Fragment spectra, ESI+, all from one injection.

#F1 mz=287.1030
287.103[100%] "C15H15N2O4+ (precursor)";139.051[25%] "C6H7N2O2+";131.050[23%] "C9H7O+";103.055[10%] "C8H7+";107.050[8%] "C7H7O+";140.071[6%] "C7H10NO2+";84.082[4%] "C5H10N+";149.060[4%] "C9H9O2+";148.076[4%] "C9H10NO+";114.067[3%];86.097[3%];241.119[3%];227.071[2%] "C14H11O3+ (CH4N2O lost)";70.066[2%] "C4H8N+";111.118[2%];69.071[2%] "C5H9+";72.082[2%];86.036[2%];122.061[2%] "C7H8NO+";121.040[2%] "C6H5N2O+";79.055[2%] "C6H7+";142.087[1%]
What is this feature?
C15H15N2O4+ fits the precursor and fragments; [M+H]+ of C15H14N2O4. Structure not assigned. Observed at 11.0 min.

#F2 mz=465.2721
207.113[100%] "C11H15N2O2+";72.082[78%] "C4H10N+";235.108[54%] "C12H15N2O3+";136.076[54%] "C8H10NO+";231.171[19%] "C11H23N2O3+";70.066[15%] "C4H8N+";86.097[14%] "C5H12N+";84.082[8%] "C5H10N+";132.102[8%] "C6H14NO2+";116.071[7%] "C5H10NO2+";235.143[6%];185.165[5%] "C10H21N2O+";120.081[5%] "C8H10N+";110.072[4%] "C5H8N3+";55.055[3%];203.071[3%];161.060[3%];130.087[3%];195.065[3%];203.103[2%];102.056[2%];74.061[2%]
Identity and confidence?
Composition C23H37N4O6+; not identified further. Confidence 0.99. Observed at 11.0 min.

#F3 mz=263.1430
104.053[100%] "C4H10NS+";56.050[30%] "C3H6N+";191.107[15%];86.097[11%] "C5H12N+";215.140[11%] "C10H19N2O3+ (CH4S lost)";61.012[9%] "C2H5S+";132.102[8%] "C6H14NO2+";74.061[6%] "C3H8NO+";172.116[5%] "C9H18NS+ (C2H5NO3 lost)";209.118[5%];217.138[5%] "C10H21N2OS+ (CH2O2 lost)";173.097[4%];84.082[4%];169.134[3%];70.066[3%];107.050[3%];198.113[3%];116.071[3%];145.102[3%];128.071[2%];72.082[2%];120.081[2%]
What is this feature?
C11H23N2O3S+; most likely C11H22N2O3S as [M+H]+. No structure assigned. Confidence 0.97. Observed at 11.0 min.
Possible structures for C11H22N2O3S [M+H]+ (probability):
methionylisoleucine, CCC(C)C(NC(=O)C(N)CCSC)C(=O)O: 0.30
Met-Leu, CSCCC(N)C(=O)NC(CC(C)C)C(=O)O: 0.17
none of these: 0.53

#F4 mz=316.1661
316.167[100%] "C17H22N3O3+ (precursor)";84.082[43%] "C5H10N+";86.097[15%] "C5H12N+";270.114[15%] "C16H16NO3+ (CH6N2 lost)";270.160[14%];157.134[10%] "C8H17N2O+";70.066[7%] "C4H8N+";116.071[6%] "C5H10NO2+";72.082[5%] "C4H10N+";164.071[5%] "C9H10NO2+";158.118[5%] "C8H16NO2+";110.072[4%] "C5H8N3+";181.074[4%];114.067[4%] "C4H8N3O+";130.087[4%] "C6H12NO2+";128.071[3%] "C6H10NO2+";120.081[3%] "C8H10N+";173.129[3%] "C8H17N2O2+";271.113[3%];254.176[3%];129.103[3%] "C6H13N2O+";218.191[2%]
Annotation?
C17H22N3O3+; most likely C17H21N3O3 as [M+H]+. No structure assigned. Confidence 0.77. Observed at 11.0 min.

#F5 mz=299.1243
263.104[100%] "C13H15N2O4+ (2 H2O lost)";255.135[82%] "C12H19N2O4+ (CO2 lost)";148.113[33%] "C10H14N+";84.082[30%] "C5H10N+";211.145[26%] "C11H19N2O2+ (C2O4 lost)";237.124[23%] "C12H17N2O3+ (CH2O3 lost)";70.066[15%] "C4H8N+";86.097[15%] "C5H12N+";217.098[13%] "C12H13N2O2+ (CH6O4 lost)";130.087[12%] "C6H12NO2+";116.071[10%] "C5H10NO2+";72.082[9%] "C4H10N+";110.072[9%];281.151[7%];253.155[6%];281.115[6%] "C13H17N2O5+ (H2O lost)";108.045[6%] "C6H6NO+";209.129[5%] "C11H17N2O2+ (C2H2O4 lost)";192.103[5%] "C11H14NO2+";191.119[5%] "C11H15N2O+";193.139[5%];82.066[5%] "C5H8N+"
Annotation?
Ion formula probably C13H19N2O6+. Confidence 0.61. Observed at 11.0 min.
Possible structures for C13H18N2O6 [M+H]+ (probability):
1-(1H-benzimidazol-2-yl)hexane-1,2,3,4,5,6-hexol, OCC(O)C(O)C(O)C(O)C(O)c1nc2ccccc2[nH]1: 0.09
Bengazole Z, CC(O)C(O)C(O)CC(O)c1coc(Cc2cnco2)n1: 0.09
CC(NCC(O)COc1cccc(N)c1C(=O)O)C(=O)O (in silico): 0.04
none of these: 0.78

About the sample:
Sample origin: Mus musculus
Instrument: Q-Exactive
Study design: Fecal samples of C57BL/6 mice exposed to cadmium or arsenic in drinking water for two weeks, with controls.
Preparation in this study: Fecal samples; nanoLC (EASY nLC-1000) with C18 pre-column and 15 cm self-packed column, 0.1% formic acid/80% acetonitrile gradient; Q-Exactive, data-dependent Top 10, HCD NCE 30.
Material: feces
Method: nanoLC Q-Exactive positive DDA
Strain: C57BL/6
Time: 2 weeks exposure
Medium: drinking water
Study: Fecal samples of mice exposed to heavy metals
